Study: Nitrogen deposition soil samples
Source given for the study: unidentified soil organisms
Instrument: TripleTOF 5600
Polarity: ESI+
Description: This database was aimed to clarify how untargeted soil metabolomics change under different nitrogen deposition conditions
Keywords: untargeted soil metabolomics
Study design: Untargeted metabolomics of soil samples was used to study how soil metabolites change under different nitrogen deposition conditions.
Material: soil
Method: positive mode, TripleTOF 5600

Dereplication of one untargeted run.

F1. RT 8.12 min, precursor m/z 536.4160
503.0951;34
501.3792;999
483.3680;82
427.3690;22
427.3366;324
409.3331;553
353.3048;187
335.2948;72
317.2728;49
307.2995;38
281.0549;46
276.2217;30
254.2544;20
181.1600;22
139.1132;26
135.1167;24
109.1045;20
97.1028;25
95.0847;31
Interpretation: Ion C28H58NO8+, likely [M+NH4]+ of C28H54O8; structure open.
Fragment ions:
- 409.3331: C25H45O4+
- 483.3680: C28H51O6+ loss of 2 H2O + NH3
- 501.3792: C28H53O7+ loss of H2O + NH3
Structure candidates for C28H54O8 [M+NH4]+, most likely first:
- O=C(CCCCCCCCCCCCCCCCCCCCC(=O)OCC(O)CO)OCC(O)CO (in silico): 0.15
- O=C(CCCCCCCCCCCCCCCCCCCCC(=O)OC(CO)CO)OC(CO)CO (in silico): 0.05
- CC(C)CCCCCCCCCCCCCCCC(CC(=O)OCC(O)CO)C(=O)OCC(O)CO: 0.05
- none of these: 0.75

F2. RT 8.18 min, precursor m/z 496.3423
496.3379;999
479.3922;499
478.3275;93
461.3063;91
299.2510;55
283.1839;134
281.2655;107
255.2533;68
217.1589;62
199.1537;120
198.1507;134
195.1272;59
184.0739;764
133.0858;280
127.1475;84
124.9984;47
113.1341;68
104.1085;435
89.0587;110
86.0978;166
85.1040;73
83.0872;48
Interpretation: [M+H]+ of LPC 16:0, C24H50NO7P (rule-based lipid annotation).
Fragment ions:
- 83.0872: C6H11+
- 86.0978: C5H12N+
- 104.1085: C5H14NO+
- 113.1341: C8H17+
- 127.1475: C9H19+
- 184.0739: C5H15NO4P+
- 198.1507: C11H20NO2+
- 217.1589: C15H21O+
- 461.3063: C24H46O6P+ loss of H2O + NH3
- 478.3275: C24H49NO6P+ loss of H2O
- 496.3379: precursor

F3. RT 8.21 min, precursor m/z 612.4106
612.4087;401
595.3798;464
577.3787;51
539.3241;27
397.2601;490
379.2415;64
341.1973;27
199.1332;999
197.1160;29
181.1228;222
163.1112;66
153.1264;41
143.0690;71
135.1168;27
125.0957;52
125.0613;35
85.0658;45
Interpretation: Ion C33H58NO9+, likely [M+NH4]+ of C33H54O9; structure open.
Fragment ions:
- 85.0658: C5H9O+
- 125.0957: C8H13O+
- 153.1264: C10H17O+
- 163.1112: C11H15O+
- 181.1228: C11H17O2+
- 199.1332: C11H19O3+
- 397.2601: C22H37O6+
- 577.3787: C33H53O8+ loss of H2O + NH3
- 612.4087: precursor
Structure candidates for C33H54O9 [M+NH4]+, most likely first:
- CCC1CC2CCC(O2)C(C)C(=O)OC(CC)CC2CCC(O2)C(C)C(=O)OC(CC)CC2CCC(O2)C(C)C(=O)O1 (in silico): 0.16
- none of these: 0.84

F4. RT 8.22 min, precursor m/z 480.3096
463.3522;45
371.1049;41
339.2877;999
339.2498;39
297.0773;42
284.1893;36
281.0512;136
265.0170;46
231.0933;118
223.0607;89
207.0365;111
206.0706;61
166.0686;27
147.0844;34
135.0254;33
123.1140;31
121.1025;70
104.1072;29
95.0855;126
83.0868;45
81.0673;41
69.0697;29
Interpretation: Fragments are those of a lysophosphatidylethanolamine. Mass fits LPE 18:1, C23H46NO7P, as [M+H]+. The chain is known only by its carbons and double bonds.
Fragment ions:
- 83.0868: C6H11+
- 95.0855: C7H11+
- 121.1025: C9H13+
- 339.2877: C21H39O3+

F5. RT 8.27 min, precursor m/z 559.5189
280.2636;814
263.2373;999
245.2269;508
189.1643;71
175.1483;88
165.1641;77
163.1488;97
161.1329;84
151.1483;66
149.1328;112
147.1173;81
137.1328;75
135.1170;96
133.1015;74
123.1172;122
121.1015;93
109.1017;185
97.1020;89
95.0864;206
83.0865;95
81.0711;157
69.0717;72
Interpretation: Composition C36H67N2O2+; not identified further.
Fragment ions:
- 81.0711: C6H9+
- 83.0865: C6H11+
- 95.0864: C7H11+
- 97.1020: C7H13+
- 109.1017: C8H13+
- 121.1015: C9H13+
- 123.1172: C9H15+
- 133.1015: C10H13+
- 135.1170: C10H15+
- 137.1328: C10H17+
- 147.1173: C11H15+
- 149.1328: C11H17+
- 151.1483: C11H19+
- 161.1329: C12H17+
- 163.1488: C12H19+
- 165.1641: C12H21+
- 175.1483: C13H19+
- 189.1643: C14H21+
- 245.2269: C18H29+
- 263.2373: C18H31O+
- 280.2636: C18H34NO+
